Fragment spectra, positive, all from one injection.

spec = Spectrum(spectrum_id="F1", charge="1+", precursor=529.2298, peaks=[(130.0507,100,"C5H8NO3+"),(265.1194,77,"C13H17N2O4+"),(147.0775,20,"C5H11N2O3+"),(129.0667,13,"C5H9N2O2+"),(287.1021,13),(136.0767,12,"C8H10NO+"),(266.1228,11),(248.0937,11,"C13H14NO4+"),(131.0535,6),(247.1090,6,"C13H15N2O3+"),(91.0546,4,"C7H7+"),(84.0444,3),(219.1139,3)])
Call: Composition C26H33N4O8+; not identified further. Likely class: Carboxylic acids and derivatives. Observed at 1.8 min.

spec = Spectrum(spectrum_id="F2", charge="1+", precursor=413.1425, peaks=[(136.0626,100,"C5H6N5+ protonated adenine"),(162.0425,64,"C6H4N5O+"),(281.1009,28,"C10H13N6O4+ (*n1cnc2c(NC(=O)NC(C(=O)O)C(C)O)ncnc21)"),(137.0645,8),(163.0450,6),(282.1021,4),(120.0662,4,"C4H10NO3+ (*NC(C(=O)O)C(C)O)")])
Call: Putatively N6-Threonylcarbamoyladenosine (C15H20N6O8, [M+H]+): CC(O)C(NC(=O)Nc1ncnc2c1ncn2C1OC(CO)C(O)C1O)C(=O)O Stereochemistry is not determined. Class: Nucleosides, nucleotides, and analogues / Purine nucleosides. Observed at 2.1 min.

spec = Spectrum(spectrum_id="F3", charge="1+", precursor=265.1199, peaks=[(130.0506,100,"C5H8NO3+ (*C(CCC(=N)O)C(=O)O)"),(91.0545,44,"C7H7+ benzyl/tropylium"),(84.0446,43,"C4H6NO+"),(136.0768,12,"C8H10NO+ (*N=C(O)Cc1ccccc1)"),(147.0772,7,"C5H11N2O3+"),(131.0539,5),(129.0667,5,"C5H9N2O2+"),(83.0604,3,"C4H7N2+"),(92.0582,3)])
Call: Putatively Phenylacetylglutamine (C13H16N2O4, [M+H]+): N=C(O)CCC(N=C(O)Cc1ccccc1)C(=O)O Isomers are not excluded. Class: Organic acids and derivatives > Carboxylic acids and derivatives. Observed at 1.8 min.

spec = Spectrum(spectrum_id="F4", charge="1+", precursor=318.1926, peaks=[(85.0285,100,"C4H5O2+"),(157.0872,73,"C8H13O3+"),(318.1939,48,"precursor"),(139.0760,39,"C8H11O2+"),(175.0974,30,"C8H15O4+"),(111.0812,26,"C7H11O+"),(144.1027,19,"C7H14NO2+"),(83.0859,19,"C6H11+"),(259.1190,15,"C12H19O6+"),(241.1096,8,"C12H17O5+"),(93.0700,7,"C7H9+"),(121.0647,7,"C8H9O+"),(158.0898,6),(149.0599,5,"C9H9O2+"),(129.0907,5,"C7H13O2+"),(140.0769,4),(130.0668,4,"C9H8N+"),(79.0558,3),(84.0891,3),(135.0801,3)])
Call: Lipid: CAR 8:1;O2 (C15H27NO6, [M+H]+). Observed at 2.5 min.

spec = Spectrum(spectrum_id="F5", charge="1+", precursor=330.1927, peaks=[(123.0810,100,"C8H11O+"),(151.0761,77,"C9H11O2+"),(85.0284,68,"C4H5O2+"),(330.1925,57,"precursor"),(95.0855,23,"C7H11+"),(144.1028,21,"C7H14NO2+"),(149.0611,15,"C9H9O2+"),(105.0703,12,"C8H9+"),(169.0887,11,"C12H11N+•"),(124.0837,10),(154.0873,9,"C8H12NO2+"),(253.1080,9,"C13H17O5+"),(133.0657,8,"C9H9O+"),(81.0704,8,"C6H9+"),(152.0788,7),(247.0496,7),(229.0404,6),(203.0609,6),(130.0651,5,"C9H8N+"),(105.0339,5,"C7H5O+"),(211.0279,4),(79.0541,4,"C6H7+"),(141.0918,4),(170.1194,4),(109.0656,4),(225.1122,3),(127.0754,3),(185.0514,3),(107.0858,3)])
Call: Lipid: CAR 9:2;O2 (C16H27NO6, [M+H]+). The places of the oxygens and of any double bond are not determined. Observed at 2.7 min.

spec = Spectrum(spectrum_id="F6", charge="1+", precursor=265.1197, peaks=[(130.0507,100,"C5H8NO3+ (*C(CCC(=N)O)C(=O)O)"),(91.0544,37,"C7H7+ benzyl/tropylium"),(84.0445,37,"C4H6NO+"),(136.0767,13,"C8H10NO+ (*N=C(O)Cc1ccccc1)"),(147.0771,7,"C5H11N2O3+"),(129.0666,5,"C5H9N2O2+"),(131.0538,4)])
Call: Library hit: Phenylacetylglutamine; C13H16N2O4; [M+H]+; N=C(O)CCC(N=C(O)Cc1ccccc1)C(=O)O. Compound class: Carboxylic acids and derivatives. Observed at 1.6 min.

spec = Spectrum(spectrum_id="F7", charge="1+", precursor=316.2136, peaks=[(130.0660,100,"C9H8N+"),(85.0293,52,"C4H5O2+"),(109.1017,40,"C8H13+"),(149.0596,20,"C9H9O2+"),(144.1028,16,"C7H14NO2+"),(316.2140,13,"precursor"),(231.0569,10),(176.0717,9),(249.0668,8),(105.0339,7,"C7H5O+"),(137.0955,6),(111.0795,5),(139.1127,5,"C9H15O+"),(155.1086,5,"C9H15O2+"),(213.0428,5),(110.1054,4),(241.1482,4),(107.0882,4),(260.0929,4),(268.1542,3)])
Call: Level 3: CAR 9:1;O | C16H29NO5 | [M+H]+. Observed at 2.9 min.

spec = Spectrum(spectrum_id="F8", charge="1+", precursor=328.1041, peaks=[(152.0715,100,"C8H10NO2+"),(110.0608,16,"C6H8NO+"),(134.0616,14),(326.1151,10),(141.0188,9,"C6H5O4+"),(153.0753,7),(199.0290,7),(85.0287,7,"C4H5O2+"),(113.0239,6,"C5H5O3+"),(148.0761,5),(262.9896,5),(217.0407,4),(130.0639,4),(166.0870,4),(95.0131,3,"C5H3O2+"),(98.9874,3)])
Call: Tentative: Acetaminophen glucuronide (C14H17NO8, [M+H]+), CC(O)=Nc1ccc(OC2OC(C(=O)O)C(O)C(O)C2O)cc1, or a close isomer. Compound class: Organic oxygen compounds > Organooxygen compounds. Observed at 2.5 min.

spec = Spectrum(spectrum_id="F9", charge="1+", precursor=413.1428, peaks=[(136.0626,100,"C5H6N5+"),(162.0416,59),(277.0872,46),(130.0505,38,"C5H8NO3+"),(281.1001,29,"C10H13N6O4+"),(259.0768,20),(91.0547,13,"C7H7+"),(147.0783,9,"C5H11N2O3+"),(278.0864,7),(137.0648,6),(236.0592,6),(142.0186,6),(84.0442,6,"C4H6NO+"),(192.0371,5),(116.0034,5),(160.0301,4),(218.0495,4),(405.1498,4),(178.0387,4),(203.0345,4),(221.0500,3),(260.0625,3),(260.0865,3),(163.0436,3)])
Call: [M+H]+ of C15H20N6O8: N6-Threonylcarbamoyladenosine, CC(O)C(NC(=O)Nc1ncnc2c1ncn2C1OC(CO)C(O)C1O)C(=O)O, or an isomer much like it. Likely class: Purine nucleosides. Observed at 2.0 min.
Ranked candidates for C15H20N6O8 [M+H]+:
- N6-Threonylcarbamoyladenosine, CC(O)C(NC(=O)Nc1ncnc2c1ncn2C1OC(CO)C(O)C1O)C(=O)O (48%)
- CC(O)C(NC(=O)Nc1ncnc2nc[nH]c12)C(=O)OC1OC(CO)C(O)C1O (4%)
- other (48%)

spec = Spectrum(spectrum_id="F10", charge="1+", precursor=263.1042, peaks=[(175.0876,100,"C10H11N2O+"),(157.0774,88,"C10H9N2+"),(158.0613,84,"C10H8NO+"),(130.0660,70,"C9H8N+"),(120.0810,48,"C8H10N+"),(132.0452,43,"C8H6NO+"),(85.0284,23,"C4H5O2+"),(163.0051,19),(144.9937,17),(84.9603,14),(98.9870,13),(116.9981,10),(116.0712,9,"C5H10NO2+"),(221.0922,8,"C11H13N2O3+"),(181.0140,8),(159.0638,7),(176.0886,7),(105.0337,7,"C7H5O+"),(135.0092,6),(103.0557,6,"C8H7+"),(133.0480,6),(131.0701,5),(203.0825,5,"C11H11N2O2+"),(102.9702,4),(91.0546,4,"C7H7+"),(121.0827,4),(84.0458,4,"C4H6NO+"),(70.0660,4),(153.0206,3),(94.0668,3),(207.0659,3),(200.9931,3)])
Call: Likely formula C13H14N2O4 ([M+H]+, ion C13H15N2O4+). Observed at 2.3 min.
Ranked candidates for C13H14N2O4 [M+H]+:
- 2-acetamido-3-(2-oxo-1,3-dihydroindol-3-yl)propanoic acid, CC(=O)NC(CC1C(=O)Nc2ccccc21)C(=O)O (30%)
- CC(=O)N1C(C(=O)O)CC2(O)c3ccccc3NC12 (15%)
- other (55%)

spec = Spectrum(spectrum_id="F11", charge="1+", precursor=258.1710, peaks=[(85.0284,100,"C4H5O2+"),(234.9535,67),(140.1441,49,"C9H18N+"),(130.0660,42,"C9H8N+"),(198.9984,29),(199.0992,24),(252.9646,13),(144.1013,13),(84.0797,12),(258.1725,12,"precursor"),(200.9967,12),(107.0494,11,"C7H7O+"),(178.0522,11),(217.0082,10),(174.0021,10),(123.0459,9,"C7H7O2+"),(256.1955,9),(84.9611,9),(160.0401,9),(181.0493,7),(254.9621,7),(156.9733,6),(248.9427,6),(216.9411,6),(141.1494,6),(198.0077,6),(97.0651,5,"C6H9O+"),(180.9865,5)])
Call: Lipid: CAR 6:1 (C13H23NO4, [M+H]+). Double-bond position and branching are not determined. Observed at 2.4 min.

spec = Spectrum(spectrum_id="F12", charge="1+", precursor=252.0882, peaks=[(145.0294,100,"C9H5O2+"),(177.0560,70,"C10H9O3+"),(117.0341,37,"C8H5O+"),(149.0611,32,"C9H9O2+"),(146.0334,7),(178.0592,7),(134.0370,7),(89.0388,7,"C7H5+"),(118.0375,3)])
Call: Composition C12H14NO5+; not identified further. Observed at 2.6 min.

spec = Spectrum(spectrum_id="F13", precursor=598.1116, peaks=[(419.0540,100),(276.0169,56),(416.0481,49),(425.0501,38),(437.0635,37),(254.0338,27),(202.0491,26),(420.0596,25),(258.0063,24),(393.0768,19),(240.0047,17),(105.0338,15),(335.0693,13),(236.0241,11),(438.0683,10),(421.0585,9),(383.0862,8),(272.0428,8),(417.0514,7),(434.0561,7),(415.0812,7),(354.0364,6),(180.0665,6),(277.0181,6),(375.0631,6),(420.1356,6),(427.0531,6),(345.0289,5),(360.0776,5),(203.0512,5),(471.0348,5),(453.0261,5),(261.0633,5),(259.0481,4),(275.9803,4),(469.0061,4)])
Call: No confident match or formula. Observed at 1.6 min.

spec = Spectrum(spectrum_id="F14", charge="1+", precursor=265.1196, peaks=[(130.0506,100,"C5H8NO3+ (*C(CCC(=N)O)C(=O)O)"),(91.0544,39,"C7H7+ benzyl/tropylium"),(84.0446,34,"C4H6NO+"),(136.0766,13,"C8H10NO+ (*N=C(O)Cc1ccccc1)"),(147.0769,7,"C5H11N2O3+"),(131.0549,5),(129.0668,4,"C5H9N2O2+"),(83.0601,3,"C4H7N2+")])
Call: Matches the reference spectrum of Phenylacetylglutamine. Formula C13H16N2O4, ion [M+H]+, structure N=C(O)CCC(N=C(O)Cc1ccccc1)C(=O)O. A positional isomer or stereoisomer could give the same spectrum. Compound class: Carboxylic acids and derivatives. Observed at 1.6 min.

spec = Spectrum(spectrum_id="F15", charge="1+", precursor=413.1427, peaks=[(136.0628,100,"C5H6N5+ protonated adenine"),(162.0423,62,"C6H4N5O+"),(281.1003,32,"C10H13N6O4+ (*n1cnc2c(NC(=O)NC(C(=O)O)C(C)O)ncnc21)"),(137.0644,9),(163.0446,5),(282.1028,3),(120.0654,3,"C4H10NO3+ (*NC(C(=O)O)C(C)O)")])
Call: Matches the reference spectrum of N6-Threonylcarbamoyladenosine. Formula C15H20N6O8, ion [M+H]+, structure CC(O)C(NC(=O)Nc1ncnc2c1ncn2C1OC(CO)C(O)C1O)C(=O)O. Compound class: Nucleosides, nucleotides, and analogues > Purine nucleosides. Observed at 2.2 min.

spec = Spectrum(spectrum_id="F16", charge="1+", precursor=529.2294, peaks=[(130.0507,100,"C5H8NO3+"),(265.1195,82,"C13H17N2O4+"),(147.0776,19,"C5H11N2O3+"),(287.1016,15),(266.1232,13),(136.0768,12,"C8H10NO+"),(129.0666,12,"C5H9N2O2+"),(248.0938,12,"C13H14NO4+"),(247.1095,7,"C13H15N2O3+"),(131.0541,6),(91.0546,4,"C7H7+"),(84.0444,4),(219.1140,3)])
Call: Composition C26H33N4O8+; not identified further. Likely class: Carboxylic acids and derivatives. Observed at 1.8 min.

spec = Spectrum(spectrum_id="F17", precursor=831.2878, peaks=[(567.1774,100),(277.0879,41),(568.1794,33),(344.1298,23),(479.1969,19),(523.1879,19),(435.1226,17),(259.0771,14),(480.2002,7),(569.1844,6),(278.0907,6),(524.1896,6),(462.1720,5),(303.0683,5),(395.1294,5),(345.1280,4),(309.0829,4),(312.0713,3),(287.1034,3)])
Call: No annotation. Observed at 1.8 min.

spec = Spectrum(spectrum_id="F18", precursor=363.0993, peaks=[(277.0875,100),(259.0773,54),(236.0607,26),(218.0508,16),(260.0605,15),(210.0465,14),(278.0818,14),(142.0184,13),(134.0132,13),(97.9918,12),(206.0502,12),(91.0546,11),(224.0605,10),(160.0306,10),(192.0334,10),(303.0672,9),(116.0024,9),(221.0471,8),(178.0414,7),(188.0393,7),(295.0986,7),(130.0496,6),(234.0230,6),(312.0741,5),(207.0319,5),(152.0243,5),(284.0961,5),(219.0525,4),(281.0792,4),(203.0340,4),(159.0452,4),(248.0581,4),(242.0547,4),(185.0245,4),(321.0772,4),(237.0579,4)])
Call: Not annotated. Observed at 1.8 min.

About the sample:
Organism: Homo sapiens
Acquired on: impact
Study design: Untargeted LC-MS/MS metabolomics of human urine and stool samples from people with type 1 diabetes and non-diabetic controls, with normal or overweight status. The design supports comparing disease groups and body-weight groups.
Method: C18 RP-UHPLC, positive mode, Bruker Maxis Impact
Clinical group: type 1 diabetes
Material: Urine
Study: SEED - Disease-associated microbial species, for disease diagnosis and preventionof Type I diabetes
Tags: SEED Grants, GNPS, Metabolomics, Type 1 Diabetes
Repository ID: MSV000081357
